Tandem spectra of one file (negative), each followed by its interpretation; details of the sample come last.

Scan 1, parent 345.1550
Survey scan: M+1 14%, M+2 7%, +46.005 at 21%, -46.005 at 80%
Intense: [59.0139 [C2H3O2-]; 87.0089 [C3H3O3-]; 113.0603 [C6H9O2-]; 345.1559 [C16H25O8- precursor]]
Moderate: [101.8764; 147.1197; 228.2812; 235.9722]
Interpretation: Composition C16H25O8-; not identified further. It comes off at 242 s. Collision energy 30.

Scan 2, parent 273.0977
Intense: [59.0137 [C2H3O2-]; 87.0087 [C3H3O3- (loss of C9H14O4)]; 195.1130; 213.0766 [C10H13O5- (loss of C2H4O2)]; 273.0970 [C12H17O7- precursor]]
Moderate: [57.0348 [C3H5O-]; 73.0294 [C3H5O2-]; 94.1193; 96.8840; 169.0876 [C9H13O3- (loss of C3H4O4)]]
Interpretation: Composition C12H17O7-; not identified further. It comes off at 242 s. Collision energy 30.

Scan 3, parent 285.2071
Intense: [59.0137 [C2H3O2-]; 75.8978; 87.0084 [C3H3O3- (loss of C13H26O)]; 200.2018; 267.1949; 285.2083 [C16H29O4- precursor]]
Interpretation: Composition C16H29O4-; not identified further. It comes off at 241 s. Collision energy 30.

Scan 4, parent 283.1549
Intense: [57.0342 [C3H5O-]; 69.0240; 83.0499 [C5H7O-]; 99.0447 [C5H7O2- (loss of C10H16O3)]; 201.0249]
Interpretation: Composition C15H23O5-; not identified further. It comes off at 241 s. Collision energy 30.

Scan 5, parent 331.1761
Intense: [59.0138 [C2H3O2-]; 271.1198]
Moderate: [67.0788; 87.0083 [C3H3O3-]; 261.2120]
Interpretation: Composition C16H27O7-; not identified further. It comes off at 239 s. Collision energy 30.

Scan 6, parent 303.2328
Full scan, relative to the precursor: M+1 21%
Intense: [303.2329 [C20H31O2- precursor]]
Moderate: [59.0138 [C2H3O2-]]
Faint: [57.0345; 71.0136 [C3H3O2-]; 73.0294; 87.0086; 113.0605; 185.0819; 205.1965 [C15H25- (loss of C5H6O2)]; 231.2113 [C17H27- (loss of C3H4O2)]; 259.2434 [C19H31- (loss of CO2)]; 285.2224 [C20H29O- (loss of H2O)]]
Interpretation: [M-H]- of C20H32O2. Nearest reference: FA 20:4; the fit is partial. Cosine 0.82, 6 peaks. It comes off at 240 s. Collision energy 30.

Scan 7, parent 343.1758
Intense: [59.0139 [C2H3O2-]; 87.0088 [C3H3O3-]; 112.0549; 301.0998]
Interpretation: Composition C17H27O7-; not identified further. It comes off at 242 s. Collision energy 30.

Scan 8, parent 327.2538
Intense: [59.0138 [C2H3O2-]; 113.0609 [C6H9O2-]; 327.2551 [C19H35O4- precursor]]
Interpretation: Composition C19H35O4-; not identified further. It comes off at 241 s. Collision energy 30.

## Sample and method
Species: Caenorhabditis elegans
Mass spectrometer: Thermo Orbitrap ID-X Tribrid
Sample metadata: method: negative mode lipidomics, C18; medium: NGM plates with OP50, 51 mM NaCl; material: whole worms (day 1 adults); time: day 1 adult; genotype: osm-8(dr170) mutant; sample source: C.Elegans tissue
Title: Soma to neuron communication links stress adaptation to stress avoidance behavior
